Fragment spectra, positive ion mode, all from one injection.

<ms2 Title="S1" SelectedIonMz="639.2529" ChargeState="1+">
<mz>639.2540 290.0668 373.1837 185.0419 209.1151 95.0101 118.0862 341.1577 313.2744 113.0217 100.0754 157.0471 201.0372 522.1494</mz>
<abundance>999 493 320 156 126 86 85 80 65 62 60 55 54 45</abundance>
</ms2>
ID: Likely formula C31H40N2O11 ([M+Na]+, ion C31H40N2NaO11+). Another ion of the same compound would help confirm this. (p = 0.92). tR 6.7 min.
Peak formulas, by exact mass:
639.2540 = C31H40N2NaO11+ precursor
373.1837 = C16H30NaO8+
341.1577 = C15H26NaO7+
290.0668 = C14H12NO6+
209.1151 = C10H18NaO3+
201.0372 = C6H10NaO6+
185.0419 = C6H10NaO5+
157.0471 = C5H10NaO4+
118.0862 = C5H12NO2+
113.0217 = C3H6NaO3+
100.0754 = C5H10NO+
95.0101 = C3H4NaO2+

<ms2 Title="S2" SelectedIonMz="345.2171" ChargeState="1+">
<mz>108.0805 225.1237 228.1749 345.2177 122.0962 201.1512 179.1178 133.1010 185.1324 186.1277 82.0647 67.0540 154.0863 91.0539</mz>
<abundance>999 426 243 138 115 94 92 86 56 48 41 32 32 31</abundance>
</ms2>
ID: Likely formula C20H28N2O3 ([M+H]+, ion C20H29N2O3+). (p = 0.83). tR 6.7 min.
Peak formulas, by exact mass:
345.2177 = C20H29N2O3+ precursor
228.1749 = C16H22N+ (loss of C4H7NO3)
225.1237 = C11H17N2O3+ (loss of C9H12)
186.1277 = C13H16N+ (loss of C7H13NO3)
185.1324 = C14H17+ (loss of C6H12N2O3)
179.1178 = C10H15N2O+ (loss of C10H14O2)
133.1010 = C10H13+
122.0962 = C8H12N+
108.0805 = C7H10N+
82.0647 = C5H8N+

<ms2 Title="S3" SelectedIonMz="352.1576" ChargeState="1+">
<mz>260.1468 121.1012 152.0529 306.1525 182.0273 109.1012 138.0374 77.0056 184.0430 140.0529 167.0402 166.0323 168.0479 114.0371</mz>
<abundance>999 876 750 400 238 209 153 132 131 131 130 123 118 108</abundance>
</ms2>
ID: Tentative composition C18H26NO4S+. (p = 0.87). tR 6.8 min.
Chance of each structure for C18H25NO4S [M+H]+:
Estradiol sulfamate, CC12CCC3c4ccc(OS(N)(=O)=O)cc4CCC3C1CCC2O: 0.10
other: 0.90
Peak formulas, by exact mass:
306.1525 = C17H24NO2S+ (loss of CH2O2)
260.1468 = C16H22NS+ (loss of C2H4O4)
184.0430 = C8H10NO2S+ (loss of C10H16O2)
182.0273 = C8H8NO2S+ (loss of C10H18O2)
168.0479 = C8H10NOS+ (loss of C10H16O3)
167.0402 = C8H9NOS+•
166.0323 = C8H8NOS+ (loss of C10H18O3)
152.0529 = C8H10NS+
140.0529 = C7H10NS+
138.0374 = C7H8NS+
121.1012 = C9H13+
114.0371 = C5H8NS+
109.1012 = C8H13+
77.0056 = C2H5OS+

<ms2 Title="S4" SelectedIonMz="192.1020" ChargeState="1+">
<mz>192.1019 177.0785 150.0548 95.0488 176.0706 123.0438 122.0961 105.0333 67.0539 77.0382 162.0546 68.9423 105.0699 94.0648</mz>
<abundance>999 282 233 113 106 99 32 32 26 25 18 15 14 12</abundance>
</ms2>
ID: Composition C11H14NO2+; not identified further. Likely class: Benzoxazoles. (p = 0.99). tR 6.9 min.
Peak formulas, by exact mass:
192.1019 = C11H14NO2+ precursor
177.0785 = C10H11NO2+•
176.0706 = C10H10NO2+ (loss of CH4)
162.0546 = C9H8NO2+ (loss of C2H6)
150.0548 = C8H8NO2+ (loss of C3H6)
123.0438 = C7H7O2+ (loss of C4H7N)
122.0961 = C8H12N+ (loss of C3H2O2)
105.0699 = C8H9+ (loss of C3H5NO2)
105.0333 = C7H5O+ (loss of C4H9NO)
95.0488 = C6H7O+ (loss of C5H7NO)
94.0648 = C6H8N+ (loss of C5H6O2)
77.0382 = C6H5+ (loss of C5H9NO2)
67.0539 = C5H7+ (loss of C6H7NO2)

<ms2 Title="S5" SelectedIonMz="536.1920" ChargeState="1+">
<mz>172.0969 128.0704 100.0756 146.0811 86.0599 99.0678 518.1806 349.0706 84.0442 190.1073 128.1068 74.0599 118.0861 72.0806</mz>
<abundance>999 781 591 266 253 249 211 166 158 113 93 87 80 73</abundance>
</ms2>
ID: Precursor ion composition C29H30NO9+; no structure assigned. tR 6.9 min.
Peak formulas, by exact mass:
518.1806 = C29H28NO8+ (loss of H2O)
349.0706 = C20H13O6+ (loss of C9H17NO3)
190.1073 = C8H16NO4+
172.0969 = C8H14NO3+
146.0811 = C6H12NO3+
128.1068 = C7H14NO+
128.0704 = C6H10NO2+
118.0861 = C5H12NO2+
100.0756 = C5H10NO+
86.0599 = C4H8NO+
84.0442 = C4H6NO+
74.0599 = C3H8NO+
72.0806 = C4H10N+

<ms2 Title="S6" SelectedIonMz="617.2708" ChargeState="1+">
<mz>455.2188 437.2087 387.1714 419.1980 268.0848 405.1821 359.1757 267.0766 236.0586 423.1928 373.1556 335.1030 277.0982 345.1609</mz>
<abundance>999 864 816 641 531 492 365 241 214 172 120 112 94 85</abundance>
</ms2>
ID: Likely formula C31H40N2O11 ([M+H]+, ion C31H41N2O11+). (p = 0.99). tR 6.9 min.
Peak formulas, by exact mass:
455.2188 = C25H31N2O6+ (loss of C6H10O5)
405.1821 = C24H25N2O4+
359.1757 = C23H23N2O2+
335.1030 = C19H15N2O4+
268.0848 = C15H12N2O3+•
267.0766 = C15H11N2O3+
236.0586 = C14H8N2O2+•

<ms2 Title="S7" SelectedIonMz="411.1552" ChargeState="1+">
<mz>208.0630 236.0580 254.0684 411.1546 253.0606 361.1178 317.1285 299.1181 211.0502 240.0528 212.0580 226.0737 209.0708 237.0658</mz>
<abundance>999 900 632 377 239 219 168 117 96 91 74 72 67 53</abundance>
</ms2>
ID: Likely formula C22H22N2O6 ([M+H]+, ion C22H23N2O6+). (p = 0.83). tR 6.9 min.
Peak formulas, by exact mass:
411.1546 = C22H23N2O6+ precursor
361.1178 = C21H17N2O4+ (loss of CH6O2)
317.1285 = C20H17N2O2+ (loss of C2H6O4)
299.1181 = C20H15N2O+ (loss of C2H8O5)
254.0684 = C14H10N2O3+•
253.0606 = C14H9N2O3+ (loss of C8H14O3)
237.0658 = C14H9N2O2+ (loss of C8H14O4)
236.0580 = C14H8N2O2+•
211.0502 = C12H7N2O2+
209.0708 = C13H9N2O+
208.0630 = C13H8N2O+•

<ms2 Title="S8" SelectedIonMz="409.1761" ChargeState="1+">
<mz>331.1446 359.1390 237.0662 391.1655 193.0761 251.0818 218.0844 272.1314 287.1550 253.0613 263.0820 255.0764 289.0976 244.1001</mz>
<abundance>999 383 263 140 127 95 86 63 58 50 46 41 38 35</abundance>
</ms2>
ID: Likely formula C23H24N2O5 ([M+H]+, ion C23H25N2O5+). Likely class: Diazanaphthalenes. (p = 0.98). tR 7.0 min.
Chance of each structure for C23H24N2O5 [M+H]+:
COC(=O)C(CCC=C(C)C)C(O)c1cccc2nc3c(C(=O)O)cccc3nc12 (in silico): 0.11
other: 0.89
Peak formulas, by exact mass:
391.1655 = C23H23N2O4+ (loss of H2O)
359.1390 = C22H19N2O3+ (loss of CH6O2)
331.1446 = C21H19N2O2+ (loss of C2H6O3)
287.1550 = C20H19N2+ (loss of C3H6O5)
263.0820 = C16H11N2O2+ (loss of C7H14O3)
255.0764 = C14H11N2O3+ (loss of C9H14O2)
253.0613 = C14H9N2O3+ (loss of C9H16O2)
251.0818 = C15H11N2O2+ (loss of C8H14O3)
237.0662 = C14H9N2O2+ (loss of C9H16O3)
193.0761 = C13H9N2+

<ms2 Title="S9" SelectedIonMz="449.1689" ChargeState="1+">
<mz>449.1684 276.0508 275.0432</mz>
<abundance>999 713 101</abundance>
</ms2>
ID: Likely formula C23H26N2O6 ([M+Na]+, ion C23H26N2NaO6+). Likely class: Diazanaphthalenes. Another ion of the same compound would help confirm this. (p = 0.93). tR 7.0 min.
Peak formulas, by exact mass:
449.1684 = C23H26N2NaO6+ precursor
276.0508 = C13H10NO6+ (loss of C10H16NNa)
275.0432 = C14H8N2NaO3+ (loss of C9H18O3)

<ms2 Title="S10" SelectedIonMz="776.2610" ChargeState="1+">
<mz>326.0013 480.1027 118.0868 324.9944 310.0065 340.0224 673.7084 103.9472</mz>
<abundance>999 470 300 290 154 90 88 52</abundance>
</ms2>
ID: No confident match or formula. tR 7.0 min.

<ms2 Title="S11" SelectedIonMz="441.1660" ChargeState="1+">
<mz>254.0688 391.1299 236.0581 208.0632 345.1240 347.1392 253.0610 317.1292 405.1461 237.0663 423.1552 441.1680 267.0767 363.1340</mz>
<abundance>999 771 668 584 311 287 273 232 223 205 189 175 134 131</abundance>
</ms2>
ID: Likely formula C23H24N2O7 ([M+H]+, ion C23H25N2O7+). Likely class: Diazanaphthalenes. (p = 1.00). tR 7.1 min.
Peak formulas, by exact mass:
441.1680 = C23H25N2O7+ precursor
423.1552 = C23H23N2O6+ (loss of H2O)
391.1299 = C22H19N2O5+ (loss of CH6O2)
363.1340 = C21H19N2O4+ (loss of C2H6O3)
347.1392 = C21H19N2O3+ (loss of C2H6O4)
345.1240 = C21H17N2O3+ (loss of C2H8O4)
317.1292 = C20H17N2O2+ (loss of C3H8O5)
267.0767 = C15H11N2O3+ (loss of C8H14O4)
254.0688 = C14H10N2O3+•
253.0610 = C14H9N2O3+ (loss of C9H16O4)
237.0663 = C14H9N2O2+
236.0581 = C14H8N2O2+•
208.0632 = C13H8N2O+•

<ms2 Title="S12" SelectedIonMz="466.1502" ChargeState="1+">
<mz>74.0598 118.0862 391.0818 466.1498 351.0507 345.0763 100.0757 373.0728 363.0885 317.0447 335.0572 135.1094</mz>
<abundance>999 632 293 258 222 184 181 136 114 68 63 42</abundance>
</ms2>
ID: Level 4: C25H24NO8+. tR 7.1 min.
Peak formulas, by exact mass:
466.1498 = C25H24NO8+ precursor
391.0818 = C22H15O7+ (loss of C3H9NO)
363.0885 = C24H13NO3+•
351.0507 = C19H11O7+ (loss of C6H13NO)
345.0763 = C21H13O5+ (loss of C4H11NO3)
118.0862 = C5H12NO2+
100.0757 = C5H10NO+
74.0598 = C3H8NO+

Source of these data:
Sample origin: Amycolatopsis japonicum
Acquired on: Orbitrap ID-X
Preparation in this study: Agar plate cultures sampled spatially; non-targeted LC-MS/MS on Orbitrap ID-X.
Setting: agar plate
Genotype: EDDS gene deletion mutant
Project: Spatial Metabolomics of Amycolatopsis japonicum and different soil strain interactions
